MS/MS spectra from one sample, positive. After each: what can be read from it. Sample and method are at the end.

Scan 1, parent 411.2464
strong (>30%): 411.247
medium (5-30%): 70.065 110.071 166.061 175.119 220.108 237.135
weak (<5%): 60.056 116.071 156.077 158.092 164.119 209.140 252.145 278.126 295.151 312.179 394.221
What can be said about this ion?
Ion C17H31N8O4+, likely [M+H]+ of C17H30N8O4; structure open. Likely class: Polypeptides. (p = 1.00). Eluted at 10.3 min. Energy setting: 30.
Candidates for C17H30N8O4 [M+H]+, with the chance of each: 44% CC(C)C(N)C(=O)NC(Cc1cnc[nH]1)C(=O)NC(CCCN=C(N)N)C(=O)O; 56% something else

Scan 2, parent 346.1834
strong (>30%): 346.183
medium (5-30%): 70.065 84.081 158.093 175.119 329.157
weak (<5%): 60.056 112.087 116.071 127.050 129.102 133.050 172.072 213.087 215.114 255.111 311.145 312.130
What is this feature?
Ion C12H24N7O5+, likely [M+H]+ of C12H23N7O5; structure open. Likely class: Polypeptides. (p = 0.99). Eluted at 10.3 min. Energy setting: 30.
Candidates for C12H23N7O5 [M+H]+, with the chance of each: 47% Gly-Asn-Arg, NCC(=O)NC(CC(N)=O)C(=O)NC(CCCN=C(N)N)C(=O)O; 53% something else

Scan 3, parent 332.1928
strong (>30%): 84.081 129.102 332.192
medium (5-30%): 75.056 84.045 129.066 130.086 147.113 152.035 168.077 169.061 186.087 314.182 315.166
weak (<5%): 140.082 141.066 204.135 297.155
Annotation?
Ion C13H26N5O5+, likely [M+H]+ of C13H25N5O5; structure open. Likely class: Polypeptides. (p = 1.00). Eluted at 10.3 min. Energy setting: 30.
Candidates for C13H25N5O5 [M+H]+, with the chance of each: 49% Gly-Gln-Lys, NCCCCC(NC(=O)C(CCC(N)=O)NC(=O)CN)C(=O)O; 4% Gln-Gly-Lys, NCCCCC(NC(=O)CNC(=O)C(N)CCC(N)=O)C(=O)O; 47% something else

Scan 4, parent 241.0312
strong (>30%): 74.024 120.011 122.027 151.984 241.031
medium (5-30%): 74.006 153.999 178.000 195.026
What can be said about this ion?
C6H12N2O4S2, seen as [M+H]+. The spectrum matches Cystine, NC(CSSCC(N)C(=O)O)C(=O)O (MSI level 2). A positional isomer or stereoisomer could give the same spectrum. Belongs to Carboxylic acids and derivatives. Eluted at 10.3 min. Energy setting: 30.

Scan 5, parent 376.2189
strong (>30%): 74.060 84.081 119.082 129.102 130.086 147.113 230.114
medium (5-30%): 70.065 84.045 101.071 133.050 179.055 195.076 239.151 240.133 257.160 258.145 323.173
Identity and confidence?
Unassigned. Eluted at 10.3 min. Energy setting: 30.

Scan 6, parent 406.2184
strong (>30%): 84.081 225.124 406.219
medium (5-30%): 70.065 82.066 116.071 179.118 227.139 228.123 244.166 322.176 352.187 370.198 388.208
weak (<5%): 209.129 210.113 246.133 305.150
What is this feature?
Ion C17H32N3O8+, likely [M+H]+ of C17H31N3O8; structure open. Likely class: Carboxylic acids and derivatives. (p = 0.98). Eluted at 10.3 min. Energy setting: 30.
Candidates for C17H31N3O8 [M+H]+, with the chance of each: 8% NC(CCCCNCC(=O)C(O)C(O)C(O)CO)C(=O)N1CCCC1C(=O)O (in silico); 4% NCCCCC(NCC(=O)C(O)C(O)C(O)CO)C(=O)N1CCCC1C(=O)O (in silico); 3% NC(CCCCNCC1(O)OC(CO)C(O)C1O)C(=O)N1CCCC1C(=O)O (in silico); 85% something else

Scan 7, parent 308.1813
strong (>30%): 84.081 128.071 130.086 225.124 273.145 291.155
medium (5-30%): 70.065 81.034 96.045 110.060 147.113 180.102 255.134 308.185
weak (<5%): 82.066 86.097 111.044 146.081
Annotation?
Ion C12H26N3O6+, likely [M+H]+ of C12H25N3O6; structure open. (p = 0.95). Eluted at 10.3 min. Energy setting: 30.
Candidates for C12H25N3O6 [M+H]+, with the chance of each: 12% NC(CCCCNC1C(N)OC(CO)C(O)C1O)C(=O)O (in silico); 4% NC(=O)C(N)CCCCNCC(=O)C(O)C(O)C(O)CO (in silico); 84% something else

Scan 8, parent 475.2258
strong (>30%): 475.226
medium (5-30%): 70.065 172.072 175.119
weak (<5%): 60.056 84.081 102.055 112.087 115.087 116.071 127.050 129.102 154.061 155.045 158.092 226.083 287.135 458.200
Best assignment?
Ion C17H31N8O8+, likely [M+H]+ of C17H30N8O8; structure open. (p = 0.96). Eluted at 10.3 min. Energy setting: 30.
Candidates for C17H30N8O8 [M+H]+, with the chance of each: 12% N=C(N)NCCCC(NC(=O)C(CCC(=O)O)NC(=O)C(CC(N)=O)NC(=O)CN)C(=O)O (in silico); 4% N=C(N)NCCCC(NC(=O)C(CCC(=O)O)NC(=O)CNC(=O)C(N)CC(N)=O)C(=O)O (in silico); 84% something else

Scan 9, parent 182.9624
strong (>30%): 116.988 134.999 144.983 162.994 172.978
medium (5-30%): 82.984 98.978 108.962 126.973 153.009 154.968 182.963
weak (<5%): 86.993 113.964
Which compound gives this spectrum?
Not annotated. Eluted at 10.4 min. Energy setting: 30.

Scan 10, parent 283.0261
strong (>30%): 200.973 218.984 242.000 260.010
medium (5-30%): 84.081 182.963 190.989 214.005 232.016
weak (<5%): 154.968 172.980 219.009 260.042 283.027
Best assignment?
No confident match or formula. Eluted at 10.4 min. Energy setting: 30.

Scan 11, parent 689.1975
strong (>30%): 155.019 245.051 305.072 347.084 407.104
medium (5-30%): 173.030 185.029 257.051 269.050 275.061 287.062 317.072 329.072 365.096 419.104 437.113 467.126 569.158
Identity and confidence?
Unassigned. Eluted at 10.4 min. Energy setting: 30.

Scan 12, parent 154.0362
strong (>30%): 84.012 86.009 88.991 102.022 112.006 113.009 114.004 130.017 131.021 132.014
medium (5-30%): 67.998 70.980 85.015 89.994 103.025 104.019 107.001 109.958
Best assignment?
Not annotated. Eluted at 10.4 min. Energy setting: 30.

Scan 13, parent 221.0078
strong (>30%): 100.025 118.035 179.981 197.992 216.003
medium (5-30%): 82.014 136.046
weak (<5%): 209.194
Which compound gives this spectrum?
Unassigned. Eluted at 10.5 min. Energy setting: 30.

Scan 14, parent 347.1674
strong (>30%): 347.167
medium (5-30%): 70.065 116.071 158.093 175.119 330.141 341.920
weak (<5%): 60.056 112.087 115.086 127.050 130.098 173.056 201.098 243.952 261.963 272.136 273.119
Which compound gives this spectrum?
Ion C12H23N6O6+, likely [M+H]+ of C12H22N6O6; structure open. (p = 0.93). Eluted at 10.5 min. Energy setting: 30.

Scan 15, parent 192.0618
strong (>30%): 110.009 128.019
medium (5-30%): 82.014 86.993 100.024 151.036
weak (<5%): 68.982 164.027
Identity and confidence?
Not annotated. Eluted at 10.5 min. Energy setting: 30.

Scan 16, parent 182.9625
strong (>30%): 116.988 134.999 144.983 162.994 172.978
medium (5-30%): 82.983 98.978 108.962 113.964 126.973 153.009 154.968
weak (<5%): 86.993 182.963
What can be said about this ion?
Unknown. Eluted at 10.5 min. Energy setting: 30.

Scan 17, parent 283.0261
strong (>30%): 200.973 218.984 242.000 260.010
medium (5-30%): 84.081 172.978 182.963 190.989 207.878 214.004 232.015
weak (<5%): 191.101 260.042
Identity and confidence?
Unknown. Eluted at 10.5 min. Energy setting: 30.

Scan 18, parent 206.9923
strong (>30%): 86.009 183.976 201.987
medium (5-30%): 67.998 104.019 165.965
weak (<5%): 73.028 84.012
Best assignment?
No confident match or formula. Eluted at 10.5 min. Energy setting: 30.

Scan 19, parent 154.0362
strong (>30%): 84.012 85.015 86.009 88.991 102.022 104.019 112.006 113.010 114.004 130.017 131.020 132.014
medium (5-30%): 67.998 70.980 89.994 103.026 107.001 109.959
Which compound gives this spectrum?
Unassigned. Eluted at 10.5 min. Energy setting: 30.

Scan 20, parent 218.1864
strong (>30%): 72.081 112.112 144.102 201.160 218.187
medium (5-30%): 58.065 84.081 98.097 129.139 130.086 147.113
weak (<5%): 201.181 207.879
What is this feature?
Ion C10H24N3O2+, likely [M+H]+ of C10H23N3O2; structure open. (p = 0.99). Eluted at 10.6 min. Energy setting: 30.
Candidates for C10H23N3O2 [M+H]+, with the chance of each: 8% Spermic acid 1, NCCCNCCCCNCCC(=O)O; 4% NCCCCNCCCNCCC(=O)O (in silico); 3% N-[4-(3-aminopropylamino)butyl]-2-hydroxypropanamide, CC(O)C(=O)NCCCCNCCCN (in silico); 85% something else

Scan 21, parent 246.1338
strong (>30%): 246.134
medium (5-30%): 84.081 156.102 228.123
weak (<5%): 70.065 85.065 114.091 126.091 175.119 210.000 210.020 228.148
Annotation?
The ion is C11H20NO5+. (p = 0.99). Eluted at 10.6 min. Energy setting: 30.

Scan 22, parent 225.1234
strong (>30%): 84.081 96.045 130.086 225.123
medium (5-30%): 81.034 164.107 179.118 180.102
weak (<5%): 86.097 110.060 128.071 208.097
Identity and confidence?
The ion is C11H17N2O3+. Likely class: Carboxylic acids and derivatives. (p = 1.00). Eluted at 10.6 min. Energy setting: 30.

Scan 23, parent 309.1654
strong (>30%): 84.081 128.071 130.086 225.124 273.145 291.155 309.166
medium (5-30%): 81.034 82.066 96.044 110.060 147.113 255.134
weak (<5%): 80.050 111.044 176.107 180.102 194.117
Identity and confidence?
Putatively fructosyl-lysine (C12H24N2O7, [M+H]+): NC(CCCCNCC(=O)C(O)C(O)C(O)CO)C(=O)O Stereochemistry is not determined. Compound class: Carboxylic acids and derivatives. Eluted at 10.6 min. Energy setting: 30.

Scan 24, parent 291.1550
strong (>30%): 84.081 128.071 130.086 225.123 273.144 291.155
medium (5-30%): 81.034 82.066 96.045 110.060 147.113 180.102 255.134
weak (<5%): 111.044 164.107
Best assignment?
The ion is C12H23N2O6+. (p = 1.00). Eluted at 10.6 min. Energy setting: 30.

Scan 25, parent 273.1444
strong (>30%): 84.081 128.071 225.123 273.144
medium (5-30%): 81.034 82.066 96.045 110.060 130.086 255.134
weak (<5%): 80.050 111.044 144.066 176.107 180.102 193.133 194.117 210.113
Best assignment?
The ion is C12H21N2O5+. Likely class: Carboxylic acids and derivatives. (p = 0.99). Eluted at 10.6 min. Energy setting: 30.

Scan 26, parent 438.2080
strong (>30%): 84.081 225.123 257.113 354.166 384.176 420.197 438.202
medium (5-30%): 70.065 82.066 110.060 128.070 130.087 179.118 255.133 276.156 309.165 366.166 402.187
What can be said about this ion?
Unknown. Eluted at 10.7 min. Energy setting: 30.

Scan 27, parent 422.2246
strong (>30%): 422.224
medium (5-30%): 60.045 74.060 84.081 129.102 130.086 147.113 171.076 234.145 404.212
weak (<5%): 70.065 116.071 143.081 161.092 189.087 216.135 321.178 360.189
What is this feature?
Ion C16H32N5O8+, likely [M+H]+ of C16H31N5O8; structure open. Likely class: Polypeptides. (p = 1.00). Eluted at 10.7 min. Energy setting: 30.
Candidates for C16H31N5O8 [M+H]+, with the chance of each: 17% CC(O)C(N)C(=O)NC(CO)C(=O)NC(CO)C(=O)NC(CCCCN)C(=O)O (in silico); 83% something else

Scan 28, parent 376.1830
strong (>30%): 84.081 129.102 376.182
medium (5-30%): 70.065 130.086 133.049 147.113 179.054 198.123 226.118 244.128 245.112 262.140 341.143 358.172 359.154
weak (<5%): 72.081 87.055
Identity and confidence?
C14H26N5O7+ fits the precursor and fragments; [M+H]+ of C14H25N5O7. Structure not assigned. Eluted at 10.7 min. Energy setting: 30.

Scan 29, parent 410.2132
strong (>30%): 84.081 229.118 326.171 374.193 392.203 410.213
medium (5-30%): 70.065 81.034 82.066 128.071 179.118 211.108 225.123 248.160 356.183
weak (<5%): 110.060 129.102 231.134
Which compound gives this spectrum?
Ion C16H32N3O9+, likely [M+H]+ of C16H31N3O9; structure open. Likely class: Carboxylic acids and derivatives. (p = 0.94). Eluted at 10.7 min. Energy setting: 30.

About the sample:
Mass spectrometer: Thermo Q Exactive HF hybrid Orbitrap
This injection: run type: pooled QC; chromatography: HILIC; XBridge BEH Amide (100 x 2.1mm,2.5um); material: Feces
Dataset: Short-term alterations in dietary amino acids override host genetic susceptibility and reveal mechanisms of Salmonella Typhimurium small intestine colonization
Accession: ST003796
